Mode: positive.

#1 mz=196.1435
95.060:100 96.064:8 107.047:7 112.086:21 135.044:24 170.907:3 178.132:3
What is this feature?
C10H18N3O+; most likely C10H17N3O as [M+H]+. No structure assigned. Likely class: Fatty Acyls. RT = 38 s.
Peak assignments: 95.060 C5H7N2+ (C5H11NO lost); 112.086 C5H10N3+ (C5H8O lost)

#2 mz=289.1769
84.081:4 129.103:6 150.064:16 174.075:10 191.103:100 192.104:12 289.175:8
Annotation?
C14H21N6O+; most likely C14H20N6O as [M+H]+. No structure assigned. RT = 154 s.
Ranked candidates for C14H20N6O [M+H]+: Nc1nc(NC2CC2)c2ncn(C3CCC(CO)C3)c2n1 (0.46); none of these (0.54)
Peak assignments: 191.103 C8H11N6+ (C6H10O lost); 289.175 precursor

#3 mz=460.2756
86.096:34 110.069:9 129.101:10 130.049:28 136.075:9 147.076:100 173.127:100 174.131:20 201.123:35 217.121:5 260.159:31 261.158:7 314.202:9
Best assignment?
C20H38N5O7+; most likely C20H37N5O7 as [M+H]+. No structure assigned. RT = 159 s.
Peak assignments: 86.096 C5H12N+; 130.049 C5H8NO3+; 136.075 C8H10NO+; 147.076 C5H11N2O3+; 173.127 C8H17N2O2+; 201.123 C9H17N2O3+; 217.121 C14H17O2+; 260.159 C11H22N3O4+; 314.202 C10H28N5O6+ (C10H10O lost)

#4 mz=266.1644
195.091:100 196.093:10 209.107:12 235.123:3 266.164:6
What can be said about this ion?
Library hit: Mirtazapine; C17H19N3; [M+H]+; C12CN(C)CCN1c1ncccc1Cc1ccccc12. RT = 173 s.
Peak assignments: 195.091 C13H11N2+ (C4H9N lost); 209.107 C14H13N2+ (C3H7N lost); 235.123 C16H15N2+ (CH5N lost); 266.164 precursor

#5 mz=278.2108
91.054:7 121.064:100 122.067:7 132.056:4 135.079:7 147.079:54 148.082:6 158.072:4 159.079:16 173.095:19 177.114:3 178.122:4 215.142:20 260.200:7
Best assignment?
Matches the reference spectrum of Venlafaxine. Formula C17H27NO2, ion [M+H]+, structure O(C)c1ccc(C(CN(C)C)C2(O)CCCCC2)cc1. RT = 214 s.
Peak assignments: 121.064 C8H9O+ (C9H19NO lost); 135.079 C9H11O+ (C8H17NO lost); 147.079 C10H11O+ (C7H17NO lost); 178.122 C11H16NO+ (C6H12O lost); 215.142 C15H19O+ (C2H9NO lost); 260.200 C17H26NO+ (H2O lost)

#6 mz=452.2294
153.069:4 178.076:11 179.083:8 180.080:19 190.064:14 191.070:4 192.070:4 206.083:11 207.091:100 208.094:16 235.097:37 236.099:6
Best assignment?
Level 2: Valeryl-4-hydroxyvalsartan | C24H29N5O4 | [M+H]+ | CC(O)CCC(=O)N(Cc1ccc(-c2ccccc2-c2nn[nH]n2)cc1)C(C(=O)O)C(C)C. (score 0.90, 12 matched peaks). RT = 263 s.
Peak assignments: 153.069 C12H9+; 178.076 C14H10+•; 180.080 C13H10N+; 190.064 C14H8N+; 206.083 C14H10N2+•; 207.091 C14H11N2+; 235.097 C14H11N4+

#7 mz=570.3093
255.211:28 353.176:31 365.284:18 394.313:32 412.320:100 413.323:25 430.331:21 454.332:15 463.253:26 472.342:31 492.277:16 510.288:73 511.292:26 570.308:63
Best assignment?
C29H48NO8S+; most likely C29H47NO8S as [M+H]+. No structure assigned. Likely class: Steroids and steroid derivatives. RT = 268 s.
Peak assignments: 255.211 C19H27+; 353.176 C19H29O4S+; 365.284 C23H41OS+; 454.332 C26H48NO3S+ (C3O5 lost); 463.253 C25H37NO7+•; 472.342 C29H46NO4+ (H2O4S lost); 492.277 C27H42NO5S+ (C2H6O3 lost); 510.288 C27H44NO6S+ (C2H4O2 lost); 570.308 precursor

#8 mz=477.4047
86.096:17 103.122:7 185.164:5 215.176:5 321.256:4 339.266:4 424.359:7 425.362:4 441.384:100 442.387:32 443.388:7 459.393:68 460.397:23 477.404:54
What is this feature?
C29H53N2O3+; most likely C29H52N2O3 as [M+H]+. No structure assigned. Likely class: Steroids and steroid derivatives. RT = 291 s.
Ranked candidates for C29H52N2O3 [M+H]+: CC(CCC(=O)NCCCCCN)C1CCC2C3CCC4CC(O)CCC4(C)C3CC(O)C12C (in silico) (0.11); none of these (0.89)
Peak assignments: 86.096 C5H12N+; 103.122 C5H15N2+; 185.164 C10H21N2O+; 441.384 C29H49N2O+ (2 H2O lost); 459.393 C29H51N2O2+ (H2O lost); 477.404 precursor

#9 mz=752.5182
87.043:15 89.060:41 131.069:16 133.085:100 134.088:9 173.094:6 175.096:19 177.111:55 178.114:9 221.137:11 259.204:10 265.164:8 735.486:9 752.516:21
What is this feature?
C38H74NO13+; most likely C38H70O13 as [M+NH4]+. No structure assigned. RT = 367 s.
Ranked candidates for C38H70O13 [M+NH4]+: CC(C)(C)CC(C)(C)c1ccc(OCCOCCOCCOCCOCCOCCOCCOCCOCCOCCOCCOCCO)cc1 (0.48); CCCCCCCCc1ccc(OCCOCCOCCOCCOCCOCCOCCOCCOCCOCCOCCOCCO)cc1 (0.07); none of these (0.45)
Peak assignments: 87.043 C4H7O2+; 89.060 C4H9O2+; 131.069 C6H11O3+; 133.085 C6H13O3+; 173.094 C12H13O+; 175.096 C8H15O4+; 177.111 C8H17O4+; 221.137 C10H21O5+; 259.204 C18H27O+; 265.164 C12H25O6+; 735.486 C38H71O13+ (NH3 lost); 752.516 precursor

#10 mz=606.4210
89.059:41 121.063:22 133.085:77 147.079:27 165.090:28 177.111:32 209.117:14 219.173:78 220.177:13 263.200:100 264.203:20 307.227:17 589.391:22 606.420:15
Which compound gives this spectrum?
C31H60NO10+; most likely C31H56O10 as [M+NH4]+. No structure assigned. RT = 383 s.
Ranked candidates for C31H56O10 [M+NH4]+: CCCCCCCc1ccc(OCCOCCOCCOCCOCCOCCOCCOCCOCCO)cc1 (in silico) (0.11); CC(C)CC(C)(C)c1ccc(OCCOCCOCCOCCOCCOCCOCCOCCOCCO)cc1 (in silico) (0.06); none of these (0.83)
Peak assignments: 89.059 C4H9O2+; 133.085 C6H13O3+; 147.079 C10H11O+; 165.090 C10H13O2+; 177.111 C8H17O4+; 209.117 C12H17O3+; 219.173 C15H23O+; 263.200 C17H27O2+; 307.227 C22H29N+•; 589.391 C31H57O10+ (NH3 lost); 606.420 precursor

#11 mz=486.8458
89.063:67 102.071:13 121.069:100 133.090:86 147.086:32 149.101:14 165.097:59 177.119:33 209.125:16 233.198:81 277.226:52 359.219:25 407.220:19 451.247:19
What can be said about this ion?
Not annotated. RT = 394 s

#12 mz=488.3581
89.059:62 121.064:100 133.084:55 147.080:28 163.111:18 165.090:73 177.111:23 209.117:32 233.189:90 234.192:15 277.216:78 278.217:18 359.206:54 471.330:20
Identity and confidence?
C26H50NO7+; most likely C26H46O7 as [M+NH4]+. No structure assigned. Likely class: Benzene and substituted derivatives. RT = 401 s.
Ranked candidates for C26H46O7 [M+NH4]+: CC(C)(C)CC(C)(C)c1ccc(OCCOCCOCCOCCOCCOCCO)cc1 (0.63); none of these (0.37)
Peak assignments: 121.064 C8H9O+; 147.080 C10H11O+; 163.111 C11H15O+; 165.090 C10H13O2+; 233.189 C16H25O+; 359.206 C18H31O7+ (C8H19N lost); 471.330 C26H47O7+ (NH3 lost)

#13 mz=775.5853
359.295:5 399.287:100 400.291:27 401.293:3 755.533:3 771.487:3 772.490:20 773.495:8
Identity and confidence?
Composition C48H80NaO6+; not identified further. RT = 411 s

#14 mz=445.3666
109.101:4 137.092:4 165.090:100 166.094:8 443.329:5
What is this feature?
C29H49O3+; most likely C29H48O3 as [M+H]+. No structure assigned. RT = 435 s.
Ranked candidates for C29H48O3 [M+H]+: Cc1c(C)c2c(c(C)c1O)CCC(C)(CCCC(C)CCCC(C)CCCC(C)C=O)O2 (in silico) (0.09); Cc1c(C)c2c(c(C)c1O)CCC(C)(CCCC(C)CCCC(C)CCCC1(C)CO1)O2 (in silico) (0.04); Cc1c(C)c2c(c(C)c1O)CC(=O)C(C)(CCCC(C)CCCC(C)CCCC(C)C)O2 (0.03); none of these (0.84)
Peak assignments: 109.101 C8H13+; 165.090 C10H13O2+

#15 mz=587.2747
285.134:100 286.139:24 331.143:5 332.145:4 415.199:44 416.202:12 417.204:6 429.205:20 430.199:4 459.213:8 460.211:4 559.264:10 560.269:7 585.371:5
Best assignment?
Unassigned. RT = 437 s

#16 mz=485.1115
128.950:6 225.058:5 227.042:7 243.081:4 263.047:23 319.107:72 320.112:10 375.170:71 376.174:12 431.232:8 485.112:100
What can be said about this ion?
Composition C23H21F3N2NaO3S+; not identified further. Another ion of the same compound would help confirm this. RT = 455 s.
Peak assignments: 225.058 C11H13O3S+; 485.112 precursor

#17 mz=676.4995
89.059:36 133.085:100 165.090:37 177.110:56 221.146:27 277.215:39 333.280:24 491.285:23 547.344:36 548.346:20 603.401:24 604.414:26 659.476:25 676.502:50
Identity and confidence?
C36H70NO10+; most likely C36H66O10 as [M+NH4]+. No structure assigned. Likely class: Benzene and substituted derivatives. RT = 463 s.
Peak assignments: 165.090 C10H13O2+; 277.215 C18H29O2+; 547.344 C28H51O10+ (C8H19N lost); 676.502 precursor

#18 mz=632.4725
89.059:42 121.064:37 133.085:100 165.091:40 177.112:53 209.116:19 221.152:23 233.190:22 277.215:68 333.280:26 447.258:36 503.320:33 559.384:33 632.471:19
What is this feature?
C34H66NO9+; most likely C34H62O9 as [M+NH4]+. No structure assigned. RT = 465 s.
Peak assignments: 121.064 C8H9O+; 165.091 C10H13O2+; 209.116 C12H17O3+; 221.152 C14H21O2+; 277.215 C18H29O2+; 447.258 C22H39O9+ (C12H27N lost); 503.320 C26H47O9+ (C8H19N lost); 632.471 precursor

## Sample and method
Organism or sample type: Homo sapiens
Mass spectrometer: maXis
Preparation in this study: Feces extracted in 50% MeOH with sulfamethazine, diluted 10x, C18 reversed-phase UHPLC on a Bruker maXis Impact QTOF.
Sample metadata: extract: 50% methanol; method: C18 RP-UHPLC, Bruker maXis Impact; clinical group: HIV infection with opioid and methamphetamine addiction; material: feces; treatment: no buffer
Project: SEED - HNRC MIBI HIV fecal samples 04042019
Keywords: CMI, SEED, HIV, fecal, Human
Accession: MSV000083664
